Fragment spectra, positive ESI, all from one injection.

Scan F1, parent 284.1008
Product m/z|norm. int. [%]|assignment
110.0345|10|C4H4N3O+
135.0298|22|C5H3N4O+
136.0251|3|
152.0570|100|C5H6N5O+
153.0426|9|
153.0588|11|
ID: C10H14N5O5+; most likely C10H13N5O5 as [M+H]+. No structure assigned. (p = 0.97). Eluted at 13.9 min.
Ranked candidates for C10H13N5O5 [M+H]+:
  Guanosine, Nc1nc2c(ncn2C2OC(CO)C(O)C2O)c(=O)[nH]1 21%
  not listed 79%

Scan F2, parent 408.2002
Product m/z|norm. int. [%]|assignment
96.0426|10|
110.0213|9|
112.0407|9|
113.1059|9|
124.0393|13|C6H6NO2+
128.0567|10|
132.1015|46|C6H14NO2+
141.1025|55|C7H13N2O+
144.0657|11|C6H10NO3+
155.0838|15|
162.0768|10|C6H12NO4+
166.0860|95|C9H12NO2+
167.0927|9|
169.0968|20|C8H13N2O2+
183.1131|46|C9H15N2O2+
184.1144|18|
187.1074|52|C8H15N2O3+
199.1114|15|C14H15O+
200.0563|9|C8H10NO5+
211.1109|16|C15H15O+
212.0916|100|C10H14NO4+
213.0918|24|C14H13O2+
219.1119|10|C12H15N2O2+
225.1265|9|
229.1196|62|
230.1205|13|
230.1400|11|
271.1349|10|
ID: C16H30N3O9+; most likely C16H29N3O9 as [M+H]+. No structure assigned. (p = 0.98). Eluted at 15.3 min.
Ranked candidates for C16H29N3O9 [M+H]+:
  CC(C)CC(NC(=O)C(N)CC(=O)NC1OC(CO)C(O)C(O)C1O)C(=O)O (in silico) 7%
  CC(C)CC(NC(=O)C(CC(N)=O)NCC(=O)C(O)C(O)C(O)CO)C(=O)O (in silico) 3%
  not listed 90%

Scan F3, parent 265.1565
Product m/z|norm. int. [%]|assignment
92.0572|7|
93.0692|5|C7H9+
98.9545|6|
101.1023|6|
103.0554|16|
105.0324|6|
107.0454|6|C2H7N2O3+
112.9992|6|
116.0701|13|C5H10NO2+
120.0808|100|C8H10N+
121.0850|9|
127.0505|6|C5H7N2O2+
128.0656|6|
131.0473|5|
132.0885|6|
142.0838|6|
157.1039|5|
161.0033|6|
163.0813|5|
164.0935|6|
164.9837|5|
166.0856|7|C9H12NO2+
168.0911|6|
179.0504|6|
194.9731|6|
196.0156|5|
205.0708|7|
219.0988|6|
ID: C14H21N2O3+; most likely C14H20N2O3 as [M+H]+. No structure assigned. Likely class: Carboxylic acids and derivatives. (p = 0.95). Eluted at 16.2 min.

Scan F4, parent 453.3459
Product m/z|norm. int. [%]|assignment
100.1119|20|C6H14N+
111.0441|22|C6H7O2+
117.1327|6|
128.0700|9|C6H10NO2+
139.0839|9|
179.0983|6|
182.1543|16|C11H20NO+
183.1121|7|C9H15N2O2+
209.1646|57|C12H21N2O+
210.1488|85|C12H20NO2+
211.1529|22|
226.1909|19|C12H24N3O+
227.1716|13|
227.2002|17|C14H27O2+
228.1607|11|
229.1520|8|
243.1129|9|C14H15N2O2+
284.1016|7|
308.2647|8|
326.2826|35|
327.2820|8|
335.2519|6|
336.2278|39|C18H30N3O3+
337.2262|12|
417.3220|11|C24H41N4O2+
435.3357|40|
436.3306|13|
453.3446|100|C24H45N4O4+ precursor
ID: Composition C24H45N4O4+; not identified further. (p = 0.99). Eluted at 18.3 min.

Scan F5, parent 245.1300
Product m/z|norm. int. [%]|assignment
97.9777|2|
98.0595|17|C5H8NO+
99.0674|3|
102.0461|2|
103.0538|14|C8H7+
105.0669|2|
109.0499|2|
112.0284|5|
113.0245|2|
118.0692|3|
119.0687|2|
120.0810|100|C8H10N+
121.0839|7|
125.0724|7|
126.0432|4|
137.0699|3|
143.0856|2|
144.0815|2|
148.0756|3|
153.0662|11|C7H9N2O2+
154.0732|85|C7H10N2O2+•
155.0764|6|
165.0704|2|
172.1106|9|
173.0614|2|
173.1179|4|
190.1252|2|
217.1349|6|
ID: Composition C14H17N2O2+; not identified further. Likely class: Carboxylic acids and derivatives. (p = 1.00). Eluted at 19.9 min.

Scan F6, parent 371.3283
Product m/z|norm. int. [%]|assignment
109.1040|3|
123.1144|3|
135.0229|3|
211.2083|5|
212.2113|3|
254.2516|2|
268.2642|100|C17H34NO+
269.2683|30|
283.2632|19|C18H35O2+
284.2669|7|
ID: Composition C21H43N2O3+; not identified further. (p = 1.00). Eluted at 28.0 min.

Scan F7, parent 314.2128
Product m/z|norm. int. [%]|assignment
130.0660|5|C9H8N+
132.0443|9|C8H6NO+
144.0459|11|
146.0603|8|C9H8NO+
158.0605|18|C10H8NO+
159.0676|100|C10H9NO+•
160.0748|18|C10H10NO+
162.0542|18|C9H8NO2+
172.0762|45|C11H10NO+
173.0807|15|
174.0563|9|
175.0614|24|
176.0693|11|
184.0737|21|
186.0897|10|
188.0700|12|C11H10NO2+
196.0753|9|
198.0907|13|C13H12NO+
199.0970|6|
200.1059|12|
202.0866|7|C12H12NO2+
210.0892|7|
212.1059|7|
216.1017|10|C13H14NO2+
224.1063|6|
226.1230|10|C15H16NO+
296.2014|8|C20H26NO+
314.2111|47|C20H28NO2+ precursor
ID: C20H28NO2+; most likely C20H27NO2 as [M+H]+. No structure assigned. Likely class: Quinolines and derivatives. (p = 0.92). Eluted at 31.5 min.
Ranked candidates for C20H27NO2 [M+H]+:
  2-((Z)-undec-4'-enyl)-4-hydroxyquinoline N-oxide, CCCCCCC=CCCCc1cc(O)c2ccccc2[n+]1[O-] 30%
  not listed 70%

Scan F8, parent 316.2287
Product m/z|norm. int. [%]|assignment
95.0842|7|
116.0437|7|
130.0619|7|
135.0039|6|
144.0448|7|C9H6NO+
148.0655|6|
150.0659|7|
158.0607|13|C10H8NO+
159.0672|65|C10H9NO+•
160.0737|10|
161.0810|5|
162.0546|26|C9H8NO2+
163.0587|7|
172.0764|43|C11H10NO+
173.0827|10|
186.0937|9|
187.0916|9|
190.0889|7|
200.1003|8|
214.1229|4|C14H16NO+
228.1396|7|
242.1549|6|C16H20NO+
270.1871|7|
288.2411|7|
298.2208|13|
299.2276|9|
316.2272|100|C20H30NO2+ precursor
ID: Composition C20H30NO2+; not identified further. This ion alone may not settle the call. (p = 0.91). Eluted at 33.7 min.

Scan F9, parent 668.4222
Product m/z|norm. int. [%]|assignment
97.0654|6|C6H9O+
111.0449|19|C6H7O2+
113.0595|7|C6H9O2+
129.0549|20|C6H9O3+
135.1162|16|C10H15+
147.0651|23|C6H11O4+
153.0550|9|C8H9O3+
153.1274|60|C10H17O+
154.1315|8|
163.0591|9|C6H11O5+
164.0945|8|
171.0147|7|
171.0649|9|C8H11O4+
171.1385|100|C10H19O2+
172.1410|18|
189.1486|28|C10H21O3+
204.0834|7|
213.0741|6|
239.0890|17|
240.0862|6|C11H14NO5+
257.1033|17|
275.1123|16|C12H19O7+
315.1081|29|C14H19O8+
341.2678|7|C20H37O4+
359.2793|13|C20H39O5+
381.2627|39|
503.2466|13|
527.3219|27|
ID: C32H62NO13+; most likely C32H58O13 as [M+NH4]+. No structure assigned. (p = 0.90). Eluted at 34.1 min.
Ranked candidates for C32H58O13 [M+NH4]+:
  Rha-Rha-C10-C10, CCCCCCCC(CC(=O)O)OC(=O)CC(CCCCCCC)OC1OC(C)C(O)C(O)C1OC1OC(C)C(O)C(O)C1O 47%
  CCCCCCCC(CC(=O)O)OC(=O)CC(CCCCCCC)OC1OC(C)C(O)C(OC2OC(C)C(O)C(O)C2O)C1O 12%
  not listed 41%

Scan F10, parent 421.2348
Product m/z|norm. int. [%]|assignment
120.9640|5|
141.0876|6|C6H14NaO2+
146.9825|78|C2H5NaO4P+
147.9855|12|
164.9913|7|
166.0060|6|
184.0740|16|
203.0419|26|
204.0485|5|
221.0547|67|C6H15NaO5P+
222.0594|9|
247.0713|9|C8H17NaO5P+
262.0824|6|
264.2584|4|
265.2886|6|
281.0585|6|
284.1873|6|
291.2396|6|
321.1441|100|C12H27NaO6P+
322.1476|8|
377.2064|6|C16H35NaO6P+
406.2010|6|
421.2344|37|C18H39NaO7P+ precursor
ID: C18H39NaO7P+; most likely C18H39O7P as [M+Na]+. No structure assigned. Likely class: Organic phosphoric acids and derivatives. (p = 0.96). Eluted at 35.6 min.
Ranked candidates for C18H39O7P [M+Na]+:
  Tri(butoxyethyl)phosphate, CCCCOCCOP(=O)(OCCOCCCC)OCCOCCCC 17%
  not listed 83%

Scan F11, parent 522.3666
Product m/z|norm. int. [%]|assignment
93.0685|4|
97.0638|3|
98.0696|4|
99.0803|4|
107.0855|3|
109.1010|4|
111.0463|3|
111.0744|4|
111.1145|4|
129.0562|12|
135.1169|25|C10H15+
136.1211|16|
146.0755|3|
148.0746|4|
153.1274|100|C10H17O+
154.1014|4|
154.1320|11|
171.1374|72|C10H19O2+
172.1411|13|
184.8826|3|
189.1463|7|
197.0761|4|
199.1640|4|
211.1257|5|
357.1831|7|
381.1662|5|
381.2563|7|
386.1593|3|
ID: Composition C26H52NO9+; not identified further. This ion alone may not settle the call. (p = 0.96). Eluted at 37.2 min.

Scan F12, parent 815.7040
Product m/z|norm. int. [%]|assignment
124.9994|10|C2H6O4P+
129.0541|6|C6H9O3+
138.0537|10|
158.9613|9|
184.0729|100|C5H15NO4P+
185.0817|11|
227.1933|7|
270.9035|5|
299.0781|5|
344.9789|5|
397.1016|7|
541.0491|5|
599.8521|5|
628.5543|4|
671.6219|5|C40H84N2O3P+
ID: SM 42:1;O2, C47H95N2O6P, [M+H]+; sphingomyelin by its class-specific fragments. Only the total of carbons and double bonds is known. Eluted at 51.5 min.

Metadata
Organism or sample type: Pseudomonas aeruginosa
Instrument: maXis
Preparation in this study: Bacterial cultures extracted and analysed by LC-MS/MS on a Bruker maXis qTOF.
Study design: Pseudomonas aeruginosa PAO1 and a phzF2 transposon mutant were profiled by LC-MS/MS to see how the insertion changes specialized metabolite production. Mutant cultures were also supplemented with individual compounds (e.g. phenazines, quorum sensing signals) to test rescue, and the design relates to interkingdom interactions.
Sample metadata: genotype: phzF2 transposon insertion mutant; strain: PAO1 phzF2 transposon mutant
Dataset: Paeruginosa PAO1 - PhzF2 metabolomics
Repository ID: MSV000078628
